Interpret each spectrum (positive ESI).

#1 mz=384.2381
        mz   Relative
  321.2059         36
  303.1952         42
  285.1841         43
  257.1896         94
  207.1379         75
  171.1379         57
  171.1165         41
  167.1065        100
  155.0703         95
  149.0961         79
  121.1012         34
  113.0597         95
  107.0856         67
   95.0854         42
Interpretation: Composition C20H34NO6+; not identified further. Confidence 0.96. It comes off at 4.0 min.
Annotated peaks: m/z 321.2059 C19H29O4+ loss of CH5NO2; m/z 303.1952 C19H27O3+ loss of CH7NO3; m/z 285.1841 C19H25O2+ loss of CH9NO4; m/z 257.1896 C18H25O+ loss of C2H9NO5; m/z 207.1379 C13H19O2+ loss of C7H15NO4; m/z 171.1379 C10H19O2+; m/z 171.1165 C13H15+; m/z 167.1065 C10H15O2+; m/z 155.0703 C8H11O3+; m/z 149.0961 C10H13O+; m/z 121.1012 C9H13+; m/z 113.0597 C6H9O2+; m/z 107.0856 C8H11+; m/z 95.0854 C7H11+

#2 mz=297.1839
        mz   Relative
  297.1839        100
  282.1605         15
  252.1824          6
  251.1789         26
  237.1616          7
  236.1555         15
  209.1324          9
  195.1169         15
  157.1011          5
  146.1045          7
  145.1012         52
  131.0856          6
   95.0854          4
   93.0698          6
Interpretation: Composition C20H25O2+; not identified further. Likely class: Prenol lipids. Confidence 1.00. It comes off at 4.0 min.
Annotated peaks: m/z 297.1839 C20H25O2+ (precursor); m/z 282.1605 C19H22O2+•; m/z 251.1789 C19H23+ loss of CH2O2; m/z 236.1555 C18H20+•; m/z 209.1324 C16H17+ loss of C4H8O2; m/z 195.1169 C15H15+ loss of C5H10O2; m/z 157.1011 C12H13+ loss of C8H12O2; m/z 145.1012 C11H13+ loss of C9H12O2; m/z 131.0856 C10H11+ loss of C10H14O2; m/z 95.0854 C7H11+; m/z 93.0698 C7H9+

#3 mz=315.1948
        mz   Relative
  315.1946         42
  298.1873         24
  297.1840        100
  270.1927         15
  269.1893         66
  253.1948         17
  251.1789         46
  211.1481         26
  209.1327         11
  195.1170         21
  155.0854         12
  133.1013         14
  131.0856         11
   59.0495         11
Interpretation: Composition C20H27O3+; not identified further. Likely class: Prenol lipids. Confidence 1.00. It comes off at 4.0 min.
Annotated peaks: m/z 315.1946 C20H27O3+ (precursor); m/z 297.1840 C20H25O2+ loss of H2O; m/z 269.1893 C19H25O+ loss of CH2O2; m/z 253.1948 C19H25+ loss of CH2O3; m/z 251.1789 C19H23+ loss of CH2O2 + H2O; m/z 211.1481 C16H19+ loss of C4H8O3; m/z 209.1327 C16H17+ loss of C4H10O3; m/z 195.1170 C15H15+ loss of C5H12O3; m/z 155.0854 C12H11+ loss of C8H16O3; m/z 133.1013 C10H13+ loss of C10H14O3; m/z 131.0856 C10H11+ loss of C10H16O3; m/z 59.0495 C3H7O+

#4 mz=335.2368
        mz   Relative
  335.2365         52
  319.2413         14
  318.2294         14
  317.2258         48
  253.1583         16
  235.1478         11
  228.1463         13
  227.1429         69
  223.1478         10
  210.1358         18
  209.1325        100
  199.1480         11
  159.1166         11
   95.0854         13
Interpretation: Tentative composition C24H31O+. May be an in-source fragment. Confidence 0.85. It comes off at 4.1 min.
Annotated peaks: m/z 335.2365 C24H31O+ (precursor); m/z 317.2258 C24H29+ loss of H2O; m/z 253.1583 C18H21O+ loss of C6H10; m/z 235.1478 C18H19+ loss of C6H12O; m/z 227.1429 C16H19O+ loss of C8H12; m/z 223.1478 C17H19+ loss of C7H12O; m/z 209.1325 C16H17+ loss of C8H14O; m/z 199.1480 C15H19+ loss of C9H12O; m/z 159.1166 C12H15+ loss of C12H16O; m/z 95.0854 C7H11+

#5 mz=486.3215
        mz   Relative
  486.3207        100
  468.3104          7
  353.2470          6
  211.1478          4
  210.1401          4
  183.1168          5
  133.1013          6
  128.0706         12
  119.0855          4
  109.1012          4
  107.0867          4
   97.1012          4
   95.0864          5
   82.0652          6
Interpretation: Composition C29H44NO5+; not identified further. Confidence 0.98. It comes off at 4.1 min.
Annotated peaks: m/z 486.3207 C29H44NO5+ (precursor); m/z 468.3104 C29H42NO4+ loss of H2O; m/z 353.2470 C24H33O2+ loss of C5H11NO3; m/z 211.1478 C16H19+; m/z 210.1401 C16H18+•; m/z 183.1168 C14H15+; m/z 133.1013 C10H13+; m/z 128.0706 C6H10NO2+; m/z 119.0855 C9H11+; m/z 109.1012 C8H13+; m/z 107.0867 C8H11+; m/z 97.1012 C7H13+; m/z 95.0864 C7H11+; m/z 82.0652 C5H8N+

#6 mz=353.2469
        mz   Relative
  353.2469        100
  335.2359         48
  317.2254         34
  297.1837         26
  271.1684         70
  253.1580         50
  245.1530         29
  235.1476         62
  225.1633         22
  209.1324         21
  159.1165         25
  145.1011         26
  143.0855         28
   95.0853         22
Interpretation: Composition C24H33O2+; not identified further. Likely class: Steroids and steroid derivatives. May be an in-source fragment. Confidence 0.99. It comes off at 4.1 min.
Annotated peaks: m/z 353.2469 C24H33O2+ (precursor); m/z 335.2359 C24H31O+ loss of H2O; m/z 317.2254 C24H29+ loss of 2 H2O; m/z 297.1837 C20H25O2+ loss of C4H8; m/z 271.1684 C18H23O2+ loss of C6H10; m/z 253.1580 C18H21O+ loss of C6H12O; m/z 245.1530 C16H21O2+ loss of C8H12; m/z 235.1476 C18H19+ loss of C6H14O2; m/z 225.1633 C17H21+ loss of C7H12O2; m/z 209.1324 C16H17+ loss of C8H16O2; m/z 159.1165 C12H15+ loss of C12H18O2; m/z 145.1011 C11H13+; m/z 143.0855 C11H11+; m/z 95.0853 C7H11+

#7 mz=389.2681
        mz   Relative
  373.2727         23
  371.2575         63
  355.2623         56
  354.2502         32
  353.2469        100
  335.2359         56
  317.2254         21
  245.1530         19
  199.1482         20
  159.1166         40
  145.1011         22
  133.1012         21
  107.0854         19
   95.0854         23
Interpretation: Composition C24H37O4+; not identified further. Likely class: Steroids and steroid derivatives. Confidence 1.00. It comes off at 4.1 min.
Annotated peaks: m/z 371.2575 C24H35O3+ loss of H2O; m/z 353.2469 C24H33O2+ loss of 2 H2O; m/z 335.2359 C24H31O+ loss of 3 H2O; m/z 317.2254 C24H29+ loss of H8O4; m/z 245.1530 C16H21O2+ loss of C8H16O2; m/z 199.1482 C15H19+ loss of C9H18O4; m/z 159.1166 C12H15+; m/z 145.1011 C11H13+; m/z 133.1012 C10H13+; m/z 107.0854 C8H11+; m/z 95.0854 C7H11+

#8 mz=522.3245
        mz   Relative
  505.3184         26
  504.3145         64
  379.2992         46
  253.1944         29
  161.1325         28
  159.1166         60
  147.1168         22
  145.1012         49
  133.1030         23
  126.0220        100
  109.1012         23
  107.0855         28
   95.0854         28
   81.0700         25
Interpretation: Composition C29H48NO5S+; not identified further. Likely class: Steroids and steroid derivatives. Confidence 0.97. It comes off at 4.2 min.
Annotated peaks: m/z 504.3145 C29H46NO4S+ loss of H2O; m/z 379.2992 C27H39O+ loss of C2H9NO4S; m/z 253.1944 C19H25+; m/z 161.1325 C12H17+; m/z 159.1166 C12H15+; m/z 147.1168 C11H15+; m/z 145.1012 C11H13+; m/z 126.0220 C2H8NO3S+; m/z 109.1012 C8H13+; m/z 107.0855 C8H11+; m/z 95.0854 C7H11+; m/z 81.0700 C6H9+

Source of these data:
Sample origin: Mus musculus
Instrument: Q-Exactive
Preparation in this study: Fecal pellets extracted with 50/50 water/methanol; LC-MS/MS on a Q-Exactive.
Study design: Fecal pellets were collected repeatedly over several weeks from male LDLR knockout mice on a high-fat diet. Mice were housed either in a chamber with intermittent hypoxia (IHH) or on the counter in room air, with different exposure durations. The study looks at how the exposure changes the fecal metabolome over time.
Cage: 10
Latitude and longitude as deposited: 32.84 N, 117.26 W
Medium: high-fat diet
Setting: In chamber
Material: feces
Genotype: LDLR knockout
Extract: 50/50 water/methanol
Treatment: intermittent hypoxia (IHH)
Dose: 4 weeks
Time: collection 6
Project: Mouse Fecal Metabolites
Repository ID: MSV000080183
